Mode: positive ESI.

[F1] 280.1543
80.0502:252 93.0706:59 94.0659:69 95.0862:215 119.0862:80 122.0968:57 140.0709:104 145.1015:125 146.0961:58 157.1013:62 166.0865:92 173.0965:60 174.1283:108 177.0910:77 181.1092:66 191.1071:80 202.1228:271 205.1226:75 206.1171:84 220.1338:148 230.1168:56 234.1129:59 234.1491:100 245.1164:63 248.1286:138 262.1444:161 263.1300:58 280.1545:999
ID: The ion is C15H22NO4+. Eluted at 5.3 min.
Peak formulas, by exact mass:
- m/z 280.1545 C15H22NO4+ precursor
- m/z 262.1444 C15H20NO3+ loss of H2O
- m/z 248.1286 C14H18NO3+ loss of CH4O
- m/z 234.1491 C14H20NO2+ loss of CH2O2
- m/z 234.1129 C13H16NO3+ loss of C2H6O
- m/z 220.1338 C13H18NO2+ loss of C2H4O2
- m/z 205.1226 C13H17O2+ loss of C2H5NO2
- m/z 202.1228 C13H16NO+ loss of C2H6O3
- m/z 191.1071 C12H15O2+ loss of C3H7NO2
- m/z 177.0910 C11H13O2+
- m/z 174.1283 C12H16N+
- m/z 173.0965 C12H13O+
- m/z 166.0865 C9H12NO2+
- m/z 157.1013 C12H13+
- m/z 146.0961 C10H12N+
- m/z 145.1015 C11H13+
- m/z 140.0709 C7H10NO2+
- m/z 122.0968 C8H12N+
- m/z 119.0862 C9H11+
- m/z 95.0862 C7H11+
- m/z 94.0659 C6H8N+
- m/z 93.0706 C7H9+
- m/z 80.0502 C5H6N+

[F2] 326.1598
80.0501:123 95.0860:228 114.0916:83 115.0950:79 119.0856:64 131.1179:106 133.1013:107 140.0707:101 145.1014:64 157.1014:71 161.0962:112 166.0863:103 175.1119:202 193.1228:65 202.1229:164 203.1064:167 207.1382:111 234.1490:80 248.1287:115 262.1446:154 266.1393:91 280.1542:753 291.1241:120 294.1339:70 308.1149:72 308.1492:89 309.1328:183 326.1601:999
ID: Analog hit: 3-Pyrrolidineacetic acid, 2-carboxy-4-[(1Z,3E,5R)-5-carboxy-1-methyl-1,3-hexadien-1-yl]-, (2S,3S,4S)- | CC(=CC=CC(C)C(=O)O)C1CNC(C(=O)O)C1CC(=O)O | [M+H]+ | delta +14.0157 | +CH2. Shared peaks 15, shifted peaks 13. Formula C16H23NO6, [M+H]+. The formula is firmer than the structure. Eluted at 5.0 min.
Peak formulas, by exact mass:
- m/z 326.1601 C16H24NO6+ precursor
- m/z 308.1492 C16H22NO5+ loss of H2O
- m/z 294.1339 C15H20NO5+ loss of CH4O
- m/z 280.1542 C15H22NO4+ loss of CH2O2
- m/z 266.1393 C14H20NO4+ loss of C2H4O2
- m/z 262.1446 C15H20NO3+ loss of CH2O2 + H2O
- m/z 248.1287 C14H18NO3+ loss of C2H6O3
- m/z 234.1490 C14H20NO2+ loss of C2H4O4
- m/z 207.1382 C13H19O2+
- m/z 203.1064 C13H15O2+
- m/z 202.1229 C13H16NO+
- m/z 193.1228 C12H17O2+
- m/z 175.1119 C12H15O+
- m/z 166.0863 C9H12NO2+
- m/z 161.0962 C11H13O+
- m/z 157.1014 C12H13+
- m/z 145.1014 C11H13+
- m/z 140.0707 C7H10NO2+
- m/z 133.1013 C10H13+
- m/z 119.0856 C9H11+
- m/z 95.0860 C7H11+
- m/z 80.0501 C5H6N+

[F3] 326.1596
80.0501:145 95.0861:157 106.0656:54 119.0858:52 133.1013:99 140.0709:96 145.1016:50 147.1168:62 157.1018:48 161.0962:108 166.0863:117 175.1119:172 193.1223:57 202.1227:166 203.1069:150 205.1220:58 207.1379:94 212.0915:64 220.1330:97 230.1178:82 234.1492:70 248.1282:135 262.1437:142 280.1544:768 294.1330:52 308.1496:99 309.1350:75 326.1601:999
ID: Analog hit: 3-Pyrrolidineacetic acid, 2-carboxy-4-[(1Z,3E,5R)-5-carboxy-1-methyl-1,3-hexadien-1-yl]-, (2S,3S,4S)- | CC(=CC=CC(C)C(=O)O)C1CNC(C(=O)O)C1CC(=O)O | [M+H]+ | delta +14.0157 | +CH2. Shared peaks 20, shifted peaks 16. So [M+H]+ of C16H23NO6. Reads as one more CH2 (methylated form or homolog). The link is tentative. Eluted at 5.3 min.
Peak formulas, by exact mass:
- m/z 326.1601 C16H24NO6+ precursor
- m/z 308.1496 C16H22NO5+ loss of H2O
- m/z 280.1544 C15H22NO4+ loss of CH2O2
- m/z 262.1437 C15H20NO3+ loss of CH2O2 + H2O
- m/z 248.1282 C14H18NO3+ loss of C2H6O3
- m/z 234.1492 C14H20NO2+ loss of C2H4O4
- m/z 230.1178 C14H16NO2+ loss of C2H8O4
- m/z 220.1330 C13H18NO2+
- m/z 212.0915 C10H14NO4+
- m/z 207.1379 C13H19O2+
- m/z 203.1069 C13H15O2+
- m/z 202.1227 C13H16NO+
- m/z 193.1223 C12H17O2+
- m/z 175.1119 C12H15O+
- m/z 166.0863 C9H12NO2+
- m/z 161.0962 C11H13O+
- m/z 157.1018 C12H13+
- m/z 147.1168 C11H15+
- m/z 145.1016 C11H13+
- m/z 140.0709 C7H10NO2+
- m/z 133.1013 C10H13+
- m/z 119.0858 C9H11+
- m/z 106.0656 C7H8N+
- m/z 95.0861 C7H11+
- m/z 80.0501 C5H6N+

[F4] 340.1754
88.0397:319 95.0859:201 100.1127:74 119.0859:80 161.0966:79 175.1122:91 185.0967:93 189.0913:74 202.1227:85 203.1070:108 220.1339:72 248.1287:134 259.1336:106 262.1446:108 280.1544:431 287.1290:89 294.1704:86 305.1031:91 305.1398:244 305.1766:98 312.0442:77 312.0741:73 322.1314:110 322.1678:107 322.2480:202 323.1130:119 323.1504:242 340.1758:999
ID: The ion is C17H26NO6+. Eluted at 5.3 min.
Peak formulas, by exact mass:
- m/z 340.1758 C17H26NO6+ precursor
- m/z 323.1504 C17H23O6+ loss of NH3
- m/z 305.1398 C17H21O5+ loss of H2O + NH3
- m/z 294.1704 C16H24NO4+ loss of CH2O2
- m/z 287.1290 C17H19O4+ loss of 2 H2O + NH3
- m/z 280.1544 C15H22NO4+ loss of C2H4O2
- m/z 262.1446 C15H20NO3+ loss of C2H6O3
- m/z 259.1336 C16H19O3+ loss of CH7NO3
- m/z 248.1287 C14H18NO3+ loss of C3H8O3
- m/z 220.1339 C13H18NO2+
- m/z 203.1070 C13H15O2+
- m/z 202.1227 C13H16NO+
- m/z 189.0913 C12H13O2+
- m/z 185.0967 C13H13O+
- m/z 175.1122 C12H15O+
- m/z 161.0966 C11H13O+
- m/z 119.0859 C9H11+
- m/z 100.1127 C6H14N+
- m/z 95.0859 C7H11+
- m/z 88.0397 C3H6NO2+

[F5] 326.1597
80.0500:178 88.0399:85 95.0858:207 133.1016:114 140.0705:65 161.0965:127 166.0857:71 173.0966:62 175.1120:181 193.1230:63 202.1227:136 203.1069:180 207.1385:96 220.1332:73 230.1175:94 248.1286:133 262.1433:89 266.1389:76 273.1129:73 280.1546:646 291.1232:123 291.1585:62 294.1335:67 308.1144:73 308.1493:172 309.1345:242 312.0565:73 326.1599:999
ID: Level 3: related to the [M+H]+ ion of 3-Pyrrolidineacetic acid, 2-carboxy-4-[(1Z,3E,5R)-5-carboxy-1-methyl-1,3-hexadien-1-yl]-, (2S,3S,4S)-, CC(=CC=CC(C)C(=O)O)C1CNC(C(=O)O)C1CC(=O)O, with +CH2 (+14.0157 Da). 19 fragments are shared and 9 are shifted. Formula C16H23NO6, [M+H]+. Treat the relationship as a lead only. Eluted at 4.8 min.
Peak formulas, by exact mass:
- m/z 326.1599 C16H24NO6+ precursor
- m/z 308.1493 C16H22NO5+ loss of H2O
- m/z 294.1335 C15H20NO5+ loss of CH4O
- m/z 280.1546 C15H22NO4+ loss of CH2O2
- m/z 266.1389 C14H20NO4+ loss of C2H4O2
- m/z 248.1286 C14H18NO3+ loss of C2H6O3
- m/z 230.1175 C14H16NO2+ loss of C2H8O4
- m/z 220.1332 C13H18NO2+
- m/z 207.1385 C13H19O2+
- m/z 203.1069 C13H15O2+
- m/z 202.1227 C13H16NO+
- m/z 193.1230 C12H17O2+
- m/z 175.1120 C12H15O+
- m/z 173.0966 C12H13O+
- m/z 161.0965 C11H13O+
- m/z 140.0705 C7H10NO2+
- m/z 133.1016 C10H13+
- m/z 95.0858 C7H11+
- m/z 88.0399 C3H6NO2+
- m/z 80.0500 C5H6N+

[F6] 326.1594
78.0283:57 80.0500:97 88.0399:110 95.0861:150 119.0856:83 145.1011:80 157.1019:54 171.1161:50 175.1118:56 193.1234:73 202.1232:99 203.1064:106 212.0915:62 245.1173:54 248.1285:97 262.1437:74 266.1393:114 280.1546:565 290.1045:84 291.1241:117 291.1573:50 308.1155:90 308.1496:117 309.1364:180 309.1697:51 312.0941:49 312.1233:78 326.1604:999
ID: C16H24NO6+; most likely C16H23NO6 as [M+H]+. No structure assigned. Class: Carboxylic acids and derivatives. Eluted at 4.5 min.
Peak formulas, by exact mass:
- m/z 326.1604 C16H24NO6+ precursor
- m/z 308.1496 C16H22NO5+ loss of H2O
- m/z 291.1241 C16H19O5+ loss of H2O + NH3
- m/z 280.1546 C15H22NO4+ loss of CH2O2
- m/z 266.1393 C14H20NO4+ loss of C2H4O2
- m/z 262.1437 C15H20NO3+ loss of CH2O2 + H2O
- m/z 248.1285 C14H18NO3+ loss of C2H6O3
- m/z 245.1173 C15H17O3+ loss of CH7NO3
- m/z 212.0915 C10H14NO4+
- m/z 203.1064 C13H15O2+
- m/z 202.1232 C13H16NO+
- m/z 193.1234 C12H17O2+
- m/z 175.1118 C12H15O+
- m/z 157.1019 C12H13+
- m/z 145.1011 C11H13+
- m/z 119.0856 C9H11+
- m/z 95.0861 C7H11+
- m/z 88.0399 C3H6NO2+
- m/z 80.0500 C5H6N+

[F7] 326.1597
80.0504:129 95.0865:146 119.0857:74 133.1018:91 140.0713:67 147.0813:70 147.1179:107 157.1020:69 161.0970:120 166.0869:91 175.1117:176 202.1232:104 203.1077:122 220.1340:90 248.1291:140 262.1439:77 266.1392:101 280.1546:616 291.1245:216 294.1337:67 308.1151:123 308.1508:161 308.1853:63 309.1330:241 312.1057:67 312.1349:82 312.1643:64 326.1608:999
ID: C16H24NO6+; most likely C16H23NO6 as [M+H]+. No structure assigned. Class: Carboxylic acids and derivatives. Eluted at 4.7 min.
Peak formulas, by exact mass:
- m/z 326.1608 C16H24NO6+ precursor
- m/z 308.1508 C16H22NO5+ loss of H2O
- m/z 294.1337 C15H20NO5+ loss of CH4O
- m/z 291.1245 C16H19O5+ loss of H2O + NH3
- m/z 280.1546 C15H22NO4+ loss of CH2O2
- m/z 266.1392 C14H20NO4+ loss of C2H4O2
- m/z 262.1439 C15H20NO3+ loss of CH2O2 + H2O
- m/z 248.1291 C14H18NO3+ loss of C2H6O3
- m/z 220.1340 C13H18NO2+
- m/z 203.1077 C13H15O2+
- m/z 202.1232 C13H16NO+
- m/z 175.1117 C12H15O+
- m/z 166.0869 C9H12NO2+
- m/z 161.0970 C11H13O+
- m/z 157.1020 C12H13+
- m/z 147.1179 C11H15+
- m/z 147.0813 C10H11O+
- m/z 140.0713 C7H10NO2+
- m/z 133.1018 C10H13+
- m/z 119.0857 C9H11+
- m/z 95.0865 C7H11+
- m/z 80.0504 C5H6N+

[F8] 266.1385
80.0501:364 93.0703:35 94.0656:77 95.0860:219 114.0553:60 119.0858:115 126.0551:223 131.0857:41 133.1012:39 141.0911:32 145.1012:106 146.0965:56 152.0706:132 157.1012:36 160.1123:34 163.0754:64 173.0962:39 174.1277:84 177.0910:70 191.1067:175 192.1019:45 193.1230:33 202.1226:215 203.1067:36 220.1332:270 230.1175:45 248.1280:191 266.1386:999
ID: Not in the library, but it fragments like 3-Pyrrolidineacetic acid, 2-carboxy-4-[(1Z,3E,5R)-5-carboxy-1-methyl-1,3-hexadien-1-yl]-, (2S,3S,4S)- (CC(=CC=CC(C)C(=O)O)C1CNC(C(=O)O)C1CC(=O)O) offset by -46.0055 = -CH2O2. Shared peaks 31, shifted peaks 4. Ion C14H20NO4+, neutral C14H19NO4. Treat the relationship as a lead only. Eluted at 4.5 min.
Peak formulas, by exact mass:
- m/z 266.1386 C14H20NO4+ precursor
- m/z 248.1280 C14H18NO3+ loss of H2O
- m/z 230.1175 C14H16NO2+ loss of 2 H2O
- m/z 220.1332 C13H18NO2+ loss of CH2O2
- m/z 203.1067 C13H15O2+ loss of CH5NO2
- m/z 202.1226 C13H16NO+ loss of CH2O2 + H2O
- m/z 193.1230 C12H17O2+ loss of C2H3NO2
- m/z 192.1019 C11H14NO2+ loss of C3H6O2
- m/z 191.1067 C12H15O2+ loss of C2H5NO2
- m/z 174.1277 C12H16N+ loss of C2H4O4
- m/z 173.0962 C12H13O+ loss of C2H7NO3
- m/z 160.1123 C11H14N+
- m/z 157.1012 C12H13+
- m/z 152.0706 C8H10NO2+
- m/z 146.0965 C10H12N+
- m/z 145.1012 C11H13+
- m/z 133.1012 C10H13+
- m/z 131.0857 C10H11+
- m/z 126.0551 C6H8NO2+
- m/z 119.0858 C9H11+
- m/z 95.0860 C7H11+
- m/z 94.0656 C6H8N+
- m/z 93.0703 C7H9+
- m/z 80.0501 C5H6N+

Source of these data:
Source given for the study: environmental samples
MS platform: Q Exactive
Preparation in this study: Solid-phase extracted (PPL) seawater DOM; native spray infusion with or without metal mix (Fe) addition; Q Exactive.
Run details: treatment: no metal added; material: surface seawater DOM (PPL extract); method: native electrospray, Q Exactive; setting: California Current Ecosystem surface seawater
Dataset: CCE 2017 Functional Metabolomics II (Native Spray - Metal Addition)
Accession: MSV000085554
